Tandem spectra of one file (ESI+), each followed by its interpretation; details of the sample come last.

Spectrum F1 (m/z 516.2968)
104.1150 ... 11 / 119.0883 ... 13 / 126.0052 ... 11 / 126.0277 ... 41 / 146.9848 ... 11 / 149.0996 ... 11 / 149.1377 ... 12 / 159.1203 ... 17 (C9H19S+) / 161.1397 ... 13 / 171.1261 ... 11 / 185.1339 ... 11 / 199.1474 ... 32 (C15H19+) / 208.0648 ... 50 (C7H14NO4S+) / 209.1364 ... 34 / 211.1501 ... 19 / 213.1664 ... 36 (C13H25S+) / 215.1812 ... 20 / 227.1449 ... 40 / 239.1868 ... 10 / 241.2007 ... 12 (C15H29S+) / 295.2480 ... 18 / 319.2432 ... 52 / 337.2497 ... 65 (C24H33O+) / 338.2559 ... 22 / 462.2051 ... 15 / 462.2702 ... 100 (C26H40NO4S+) / 463.2687 ... 34 (C23H43O7S+) / 464.2753 ... 29
What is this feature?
[M+H]+ of C26H45NO7S. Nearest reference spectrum Taurocholic acid, CC(CCC(O)=NCCS(=O)(=O)O)C1CCC2C3C(O)CC4CC(O)CCC4(C)C3CC(O)C12C; the fit is partial, so an isomer is as likely. The isomer taurohyocholic acid (CC(CCC(=O)NCCS(=O)(=O)O)C1CCC2C3C(O)C(O)C4CC(O)CCC4(C)C3CCC12C) fits about as well. Belongs to Steroids and steroid derivatives. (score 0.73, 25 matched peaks). Elutes at 6.2 min.

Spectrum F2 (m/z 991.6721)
104.1136 ... 18 / 184.0758 ... 58 (C12H10NO+) / 459.2526 ... 5 / 462.2727 ... 4 / 478.3339 ... 6 / 496.3367 ... 100 / 497.3035 ... 9 / 497.3421 ... 27 / 498.3399 ... 5 / 518.3210 ... 17 / 991.6851 ... 6
Which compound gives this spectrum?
Ion formula C48H101N2O14P2+; adduct and structure open. Likely class: Glycerophospholipids. (p = 0.98). Elutes at 5.9 min.

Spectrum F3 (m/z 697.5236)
146.9855 ... 24 (C4H4O4P+) / 514.4576 ... 100 / 515.4603 ... 32 / 516.4680 ... 6 / 638.4502 ... 58 (C34H66NNaO6P+) / 639.4533 ... 23 / 640.4581 ... 5 / 697.5239 ... 18 (C37H75N2NaO6P+ (precursor))
What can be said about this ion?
[M+Na]+ of SM 32:1;O2, C37H75N2O6P. (p = 0.95). Elutes at 8.0 min.

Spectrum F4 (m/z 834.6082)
355.2615 ... 100 (C24H35O2+) / 356.2650 ... 26 / 373.2717 ... 98 (C24H37O3+) / 374.2749 ... 24 / 391.2837 ... 8 (C24H39O4+) / 426.3182 ... 27 / 427.3230 ... 8 / 431.2760 ... 10
Annotation?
Ion formula C48H84NO10+; adduct and structure open. Likely class: Steroids and steroid derivatives. (p = 0.97). Elutes at 4.9 min.

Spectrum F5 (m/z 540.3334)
119.0899 ... 20 (C6H15S+) / 126.0253 ... 31 / 133.1052 ... 13 (C7H17S+) / 145.1047 ... 42 (C8H17S+) / 148.0079 ... 37 (C4H6NO3S+) / 157.1013 ... 19 (C12H13+) / 159.1213 ... 37 (C9H19S+) / 171.1200 ... 22 (C10H19S+) / 173.1371 ... 17 (C10H21S+) / 184.0782 ... 14 (C9H14NOS+) / 187.1523 ... 14 (C11H23S+) / 199.1505 ... 30 (C12H23S+) / 201.1647 ... 15 / 213.1658 ... 33 / 215.1791 ... 23 (C16H23+) / 222.0797 ... 14 (C8H16NO4S+) / 227.1805 ... 36 / 241.1952 ... 29 / 250.1088 ... 31 / 253.1961 ... 44 / 255.2139 ... 24 (C16H31S+) / 337.2489 ... 15 / 379.2986 ... 62 / 380.3050 ... 16 / 395.2573 ... 20 / 484.2463 ... 14 / 504.3129 ... 100 (C29H46NO4S+) / 505.3173 ... 32
Best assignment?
Ion formula C29H50NO6S+; adduct and structure open. Likely class: Steroids and steroid derivatives. (p = 0.99). Elutes at 4.9 min.

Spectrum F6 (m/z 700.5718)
146.9838 ... 7 / 184.0768 ... 27 (C12H10NO+) / 252.2695 ... 11 (C17H34N+) / 264.2690 ... 100 (C18H34N+) / 265.2725 ... 22 / 282.2798 ... 12 (C18H36NO+) / 502.4977 ... 4 (C34H64NO+) / 514.4568 ... 9 / 515.4623 ... 4 / 520.5073 ... 8 (C34H66NO2+) / 638.4502 ... 5
Annotation?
hexosylceramide; HexCer 18:1;O2/16:0; C40H77NO8; [M+H]+. Elutes at 8.6 min.

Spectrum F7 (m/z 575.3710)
126.0265 ... 9 / 145.1052 ... 8 (C8H17S+) / 159.1195 ... 7 (C9H19S+) / 213.1662 ... 6 (C13H25S+) / 227.1821 ... 6 (C14H27S+) / 241.1972 ... 6 / 250.1139 ... 10 / 253.1978 ... 10 (C16H29S+) / 255.2123 ... 7 / 379.2987 ... 36 / 380.3037 ... 11 / 502.2947 ... 5 / 504.3137 ... 100 (C29H46NO4S+) / 505.3172 ... 32 / 506.3170 ... 11 / 522.3210 ... 10 (C29H48NO5S+) / 524.2793 ... 5
Identity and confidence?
C29H55N2O7S+; most likely C29H51NO7S as [M+NH4]+. No structure assigned. Likely class: Steroids and steroid derivatives. (p = 0.97). Elutes at 4.9 min.
Ranked candidates for C29H51NO7S [M+NH4]+: CC(CCCC(C)C1CCC2C3C(O)CC4CC(O)CCC4(C)C3CC(O)C12C)C(=O)NCCS(=O)(=O)O 0.47 | something else 0.53

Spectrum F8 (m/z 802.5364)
146.9867 ... 50 / 184.0762 ... 100 (C12H10NO+) / 185.0814 ... 4 / 313.2742 ... 7 (C19H37O3+) / 487.2287 ... 4 / 597.4839 ... 11 / 598.4931 ... 5 / 619.4694 ... 54 / 620.4716 ... 20 / 621.4786 ... 6 / 743.4652 ... 22 (C41H69NaO8P+) / 744.4697 ... 11 / 802.5305 ... 19 (C44H78NNaO8P+ (precursor))
Which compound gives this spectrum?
Ion formula C44H78NNaO8P+; adduct and structure open. Likely class: Glycerophospholipids. (p = 0.94). Elutes at 7.6 min.

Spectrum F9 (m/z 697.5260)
125.0038 ... 5 / 146.9861 ... 43 / 165.0034 ... 7 / 184.0741 ... 54 / 236.2155 ... 7 / 280.2634 ... 5 / 335.2224 ... 5 / 474.4463 ... 11 / 475.4753 ... 9 / 492.4731 ... 11 / 514.3078 ... 10 / 514.4554 ... 100 / 515.4587 ... 24 / 516.4192 ... 6 / 516.4642 ... 9 / 528.4658 ... 8 / 560.1582 ... 6 / 560.2631 ... 17 / 561.2191 ... 6 / 638.4520 ... 53 (C34H66NNaO6P+) / 639.3734 ... 6 / 639.4507 ... 32 (C33H65N2NaO6P+) / 640.4361 ... 6 / 694.4912 ... 5 / 695.1241 ... 8 / 695.4053 ... 6 / 695.4364 ... 6 / 695.5013 ... 6
Annotation?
C37H75N2NaO6P+; most likely C37H75N2O6P as [M+Na]+. No structure assigned. (p = 0.93). Elutes at 8.5 min.

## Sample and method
Source given for the study: animalia
MS platform: maXis
Preparation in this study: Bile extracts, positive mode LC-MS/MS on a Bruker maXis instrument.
Method: positive mode LC-MS/MS, maXis
Material: bile
Study: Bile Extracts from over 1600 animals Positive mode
Keywords: Bile Acids, Animals, Bile Salts
